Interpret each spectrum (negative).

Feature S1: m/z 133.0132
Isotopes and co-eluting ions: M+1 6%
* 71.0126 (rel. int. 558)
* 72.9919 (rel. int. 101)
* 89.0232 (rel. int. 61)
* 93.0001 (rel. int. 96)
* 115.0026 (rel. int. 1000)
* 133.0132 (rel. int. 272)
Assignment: Composition C4H5O5-; not identified further. Elutes at 13.8 min. CE 35.

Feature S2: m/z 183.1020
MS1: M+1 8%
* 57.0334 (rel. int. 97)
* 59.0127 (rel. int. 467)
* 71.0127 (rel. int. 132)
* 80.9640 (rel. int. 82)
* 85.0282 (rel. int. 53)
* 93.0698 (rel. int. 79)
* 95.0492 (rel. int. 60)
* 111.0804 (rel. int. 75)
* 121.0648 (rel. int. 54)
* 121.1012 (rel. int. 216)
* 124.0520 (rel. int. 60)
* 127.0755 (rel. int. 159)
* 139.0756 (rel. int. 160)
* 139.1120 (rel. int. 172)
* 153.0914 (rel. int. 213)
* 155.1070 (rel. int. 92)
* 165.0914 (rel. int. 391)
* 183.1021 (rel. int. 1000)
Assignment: Best ion formula, uncertain: C10H15O3-. Elutes at 2.4 min. CE 35.

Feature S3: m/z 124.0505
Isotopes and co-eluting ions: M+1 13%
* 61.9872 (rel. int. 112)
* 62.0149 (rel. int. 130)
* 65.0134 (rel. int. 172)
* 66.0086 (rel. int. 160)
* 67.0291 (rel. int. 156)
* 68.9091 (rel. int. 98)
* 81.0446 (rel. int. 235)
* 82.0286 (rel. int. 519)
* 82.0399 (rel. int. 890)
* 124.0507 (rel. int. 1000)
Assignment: Composition C5H6N3O-; not identified further. Elutes at 18.5 min. CE 35.

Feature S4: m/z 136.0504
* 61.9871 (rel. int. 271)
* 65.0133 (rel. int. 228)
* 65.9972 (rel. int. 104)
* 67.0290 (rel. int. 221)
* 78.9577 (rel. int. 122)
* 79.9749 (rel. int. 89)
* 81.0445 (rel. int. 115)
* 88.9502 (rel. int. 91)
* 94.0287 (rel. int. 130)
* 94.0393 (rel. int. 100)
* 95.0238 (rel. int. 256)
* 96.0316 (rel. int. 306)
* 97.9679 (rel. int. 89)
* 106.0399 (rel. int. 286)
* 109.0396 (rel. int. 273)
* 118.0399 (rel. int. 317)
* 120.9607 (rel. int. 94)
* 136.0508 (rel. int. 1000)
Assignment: Composition C6H6N3O-; not identified further. Elutes at 17.9 min. CE 35.

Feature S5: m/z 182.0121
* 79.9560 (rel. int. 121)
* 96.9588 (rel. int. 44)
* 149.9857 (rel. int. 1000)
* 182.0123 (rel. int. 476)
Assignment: C4H8NO5S-; most likely C4H9NO5S as [M-H]-. No structure assigned. Likely class: Organic sulfonic acids and derivatives. Elutes at 3.3 min. CE 35.
Candidates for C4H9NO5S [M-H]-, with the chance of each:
- 2-(methoxycarbonylamino)ethanesulfonic acid, COC(=O)NCCS(=O)(=O)O (61%)
- other (39%)

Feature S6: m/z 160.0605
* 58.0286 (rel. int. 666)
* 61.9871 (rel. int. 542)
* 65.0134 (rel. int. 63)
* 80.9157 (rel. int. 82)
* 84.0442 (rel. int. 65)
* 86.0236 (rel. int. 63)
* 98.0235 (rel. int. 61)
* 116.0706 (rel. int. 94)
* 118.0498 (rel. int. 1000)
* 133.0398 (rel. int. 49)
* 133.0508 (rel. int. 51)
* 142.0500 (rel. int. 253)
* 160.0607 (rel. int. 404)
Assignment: Composition C6H10NO4-; not identified further. Likely class: Carboxylic acids and derivatives. Elutes at 7.9 min. CE 35.

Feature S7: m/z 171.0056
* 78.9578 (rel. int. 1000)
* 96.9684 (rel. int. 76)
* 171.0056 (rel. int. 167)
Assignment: C3H8O6P-; most likely C3H9O6P as [M-H]-. No structure assigned. Elutes at 11.4 min. CE 35.
Candidates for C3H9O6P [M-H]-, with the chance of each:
- Glycerol 3-phosphate, O=P(O)(O)OCC(O)CO (27%)
- Glycerol 2-phosphate, O=P(O)(O)OC(CO)CO (23%)
- other (50%)

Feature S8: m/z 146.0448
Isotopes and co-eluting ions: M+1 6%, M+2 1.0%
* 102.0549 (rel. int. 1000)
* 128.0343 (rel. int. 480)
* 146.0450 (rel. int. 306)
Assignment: glutamic acid, NC(CCC(=O)O)C(=O)O; C5H9NO4, [M-H]-. No standard was run. Elutes at 12.4 min. CE 35.
Candidates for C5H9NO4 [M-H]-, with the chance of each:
- glutamic acid, NC(CCC(=O)O)C(=O)O (96%)
- other (4%)

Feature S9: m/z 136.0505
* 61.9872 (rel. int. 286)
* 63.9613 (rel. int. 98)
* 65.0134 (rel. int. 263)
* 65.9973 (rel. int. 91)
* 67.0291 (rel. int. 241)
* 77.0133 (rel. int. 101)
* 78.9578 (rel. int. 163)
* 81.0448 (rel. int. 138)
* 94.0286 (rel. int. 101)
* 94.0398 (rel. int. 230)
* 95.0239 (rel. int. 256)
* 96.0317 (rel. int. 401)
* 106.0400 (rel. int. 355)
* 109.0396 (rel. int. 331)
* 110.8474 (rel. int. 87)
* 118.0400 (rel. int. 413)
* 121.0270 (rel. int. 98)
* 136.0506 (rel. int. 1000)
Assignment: Composition C6H6N3O-; not identified further. Elutes at 18.6 min. CE 35.

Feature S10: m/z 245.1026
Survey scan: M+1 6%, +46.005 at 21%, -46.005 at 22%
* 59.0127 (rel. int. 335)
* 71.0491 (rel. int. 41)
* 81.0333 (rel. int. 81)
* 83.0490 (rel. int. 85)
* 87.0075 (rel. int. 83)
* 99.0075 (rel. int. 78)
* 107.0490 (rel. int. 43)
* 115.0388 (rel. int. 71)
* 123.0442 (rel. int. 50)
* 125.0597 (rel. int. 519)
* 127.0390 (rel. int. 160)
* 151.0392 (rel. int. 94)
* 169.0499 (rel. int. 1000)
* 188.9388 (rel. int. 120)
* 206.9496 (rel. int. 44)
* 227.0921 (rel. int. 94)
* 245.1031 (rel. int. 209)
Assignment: Best ion formula, uncertain: C11H17O6-. Elutes at 2.4 min. CE 35.

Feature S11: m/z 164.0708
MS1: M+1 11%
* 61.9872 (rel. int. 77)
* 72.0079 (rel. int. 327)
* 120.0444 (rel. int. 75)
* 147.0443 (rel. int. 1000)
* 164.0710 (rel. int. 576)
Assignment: Phenylalanine, NC(Cc1ccccc1)C(=O)O; C9H11NO2, [M-H]-. No standard was run. Elutes at 6.6 min. CE 35.
Candidates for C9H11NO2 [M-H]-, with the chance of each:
- Phenylalanine, NC(Cc1ccccc1)C(=O)O (95%)
- other (5%)

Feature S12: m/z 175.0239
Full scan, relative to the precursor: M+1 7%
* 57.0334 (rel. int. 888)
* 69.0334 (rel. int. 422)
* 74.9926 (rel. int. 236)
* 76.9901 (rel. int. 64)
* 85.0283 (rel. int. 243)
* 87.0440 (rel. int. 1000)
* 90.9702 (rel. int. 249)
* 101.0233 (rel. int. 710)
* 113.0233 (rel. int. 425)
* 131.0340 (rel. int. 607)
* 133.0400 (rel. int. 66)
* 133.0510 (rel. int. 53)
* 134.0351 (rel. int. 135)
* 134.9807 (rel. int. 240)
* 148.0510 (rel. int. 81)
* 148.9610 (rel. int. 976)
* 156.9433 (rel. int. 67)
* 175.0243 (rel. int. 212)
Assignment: C6H7O6-; most likely C6H8O6 as [M-H]-. No structure assigned. Elutes at 13.4 min. CE 35.

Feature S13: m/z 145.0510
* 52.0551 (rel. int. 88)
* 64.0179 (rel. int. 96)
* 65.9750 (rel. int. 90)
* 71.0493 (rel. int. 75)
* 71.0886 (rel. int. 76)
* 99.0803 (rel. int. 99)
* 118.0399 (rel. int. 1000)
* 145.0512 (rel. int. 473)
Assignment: C7H5N4-; most likely C7H6N4 as [M-H]-. No structure assigned. Elutes at 4.7 min. CE 35.

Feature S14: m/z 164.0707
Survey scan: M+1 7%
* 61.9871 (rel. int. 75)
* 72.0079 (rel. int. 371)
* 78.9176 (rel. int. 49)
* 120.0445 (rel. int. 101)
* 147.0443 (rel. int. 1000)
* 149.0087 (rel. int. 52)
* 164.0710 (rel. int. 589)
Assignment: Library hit: Phenylalanine; C9H11NO2; [M-H]-; NC(Cc1ccccc1)C(=O)O. Elutes at 7.0 min. CE 35.

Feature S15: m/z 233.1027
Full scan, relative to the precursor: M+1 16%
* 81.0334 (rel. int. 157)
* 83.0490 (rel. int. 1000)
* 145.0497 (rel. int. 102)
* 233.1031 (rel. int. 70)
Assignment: Best ion formula, uncertain: C10H17O6-. Elutes at 3.0 min. CE 35.
Candidates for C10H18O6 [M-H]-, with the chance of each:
- 6-[2-(2-hydroxyethoxy)ethoxy]-6-oxohexanoic acid, O=C(O)CCCCC(=O)OCCOCCO (16%)
- 6-(2,4-dihydroxybutoxy)-6-oxohexanoic acid, O=C(O)CCCCC(=O)OCC(O)CCO (3%)
- other (81%)

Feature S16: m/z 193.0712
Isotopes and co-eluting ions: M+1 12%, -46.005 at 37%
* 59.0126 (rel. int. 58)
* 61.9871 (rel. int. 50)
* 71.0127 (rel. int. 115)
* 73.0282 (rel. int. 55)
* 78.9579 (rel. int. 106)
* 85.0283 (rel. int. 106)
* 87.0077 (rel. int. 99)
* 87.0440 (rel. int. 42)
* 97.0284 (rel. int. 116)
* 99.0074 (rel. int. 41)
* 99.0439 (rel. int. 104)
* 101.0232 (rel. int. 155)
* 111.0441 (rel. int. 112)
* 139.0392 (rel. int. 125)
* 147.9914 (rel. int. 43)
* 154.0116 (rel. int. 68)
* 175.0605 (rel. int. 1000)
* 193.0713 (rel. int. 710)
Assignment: Composition C7H13O6-; not identified further. Elutes at 12.7 min. CE 35.

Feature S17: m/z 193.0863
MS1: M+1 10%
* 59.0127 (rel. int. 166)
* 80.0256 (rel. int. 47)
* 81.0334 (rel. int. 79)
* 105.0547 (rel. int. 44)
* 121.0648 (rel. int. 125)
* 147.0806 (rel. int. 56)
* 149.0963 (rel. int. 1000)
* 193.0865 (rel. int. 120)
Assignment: Best ion formula, uncertain: C11H13O3-. Elutes at 2.4 min. CE 35.

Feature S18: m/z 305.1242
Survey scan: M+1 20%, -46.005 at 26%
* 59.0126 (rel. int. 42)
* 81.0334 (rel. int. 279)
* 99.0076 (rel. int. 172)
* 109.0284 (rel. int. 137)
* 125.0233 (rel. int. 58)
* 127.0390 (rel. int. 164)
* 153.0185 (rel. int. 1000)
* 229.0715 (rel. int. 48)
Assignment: Best ion formula, uncertain: C13H21O8-. Elutes at 2.3 min. CE 35.

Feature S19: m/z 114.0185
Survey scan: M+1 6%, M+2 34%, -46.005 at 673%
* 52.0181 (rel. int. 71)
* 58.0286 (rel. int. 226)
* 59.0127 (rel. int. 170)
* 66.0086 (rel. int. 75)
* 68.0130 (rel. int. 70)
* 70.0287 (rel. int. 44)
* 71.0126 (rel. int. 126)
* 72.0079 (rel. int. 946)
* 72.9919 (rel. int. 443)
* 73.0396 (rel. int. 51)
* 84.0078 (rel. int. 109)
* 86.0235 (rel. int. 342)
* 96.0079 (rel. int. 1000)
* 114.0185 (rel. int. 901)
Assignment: Composition C4H4NO3-; not identified further. Elutes at 24.9 min. CE 35.

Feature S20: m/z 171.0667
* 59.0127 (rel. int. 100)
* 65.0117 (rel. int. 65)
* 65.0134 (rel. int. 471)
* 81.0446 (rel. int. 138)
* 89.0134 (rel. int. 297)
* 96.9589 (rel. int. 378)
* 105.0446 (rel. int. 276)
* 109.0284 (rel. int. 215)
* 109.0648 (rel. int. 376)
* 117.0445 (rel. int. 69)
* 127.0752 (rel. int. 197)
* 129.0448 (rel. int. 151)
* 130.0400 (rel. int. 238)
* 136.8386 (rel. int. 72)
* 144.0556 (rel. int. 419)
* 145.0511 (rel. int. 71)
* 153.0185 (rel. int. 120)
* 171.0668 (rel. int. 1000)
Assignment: Composition C9H7N4-; not identified further. May be an in-source fragment. Elutes at 4.2 min. CE 35.

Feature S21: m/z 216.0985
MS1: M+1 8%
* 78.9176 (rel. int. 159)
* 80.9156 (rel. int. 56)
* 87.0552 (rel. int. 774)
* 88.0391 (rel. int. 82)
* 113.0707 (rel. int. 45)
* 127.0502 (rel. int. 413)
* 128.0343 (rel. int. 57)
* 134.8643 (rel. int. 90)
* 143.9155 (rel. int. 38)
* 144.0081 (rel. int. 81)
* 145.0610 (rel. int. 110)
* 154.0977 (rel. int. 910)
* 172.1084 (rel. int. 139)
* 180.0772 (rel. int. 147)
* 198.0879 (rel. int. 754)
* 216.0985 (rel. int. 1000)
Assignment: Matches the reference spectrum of Alanyl-l-glutamine. Formula C8H15N3O4, ion [M-H]-, structure CC(N)C(=O)NC(CCC(N)=O)C(=O)O. Elutes at 10.2 min. CE 35.

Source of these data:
Instrument: Q Exactive
Study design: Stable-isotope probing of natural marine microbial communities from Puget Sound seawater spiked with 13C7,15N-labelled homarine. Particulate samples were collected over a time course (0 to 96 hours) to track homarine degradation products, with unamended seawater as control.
Sample: dose: 90 nM; latitude and longitude as deposited: 48.15 N, 123.01 W; time: 12 hours; method: HILIC negative mode DDA; treatment: 13C7,15N-labelled homarine; setting: Puget Sound seawater, 8 m depth, summer; material: marine particulate matter on filter
Data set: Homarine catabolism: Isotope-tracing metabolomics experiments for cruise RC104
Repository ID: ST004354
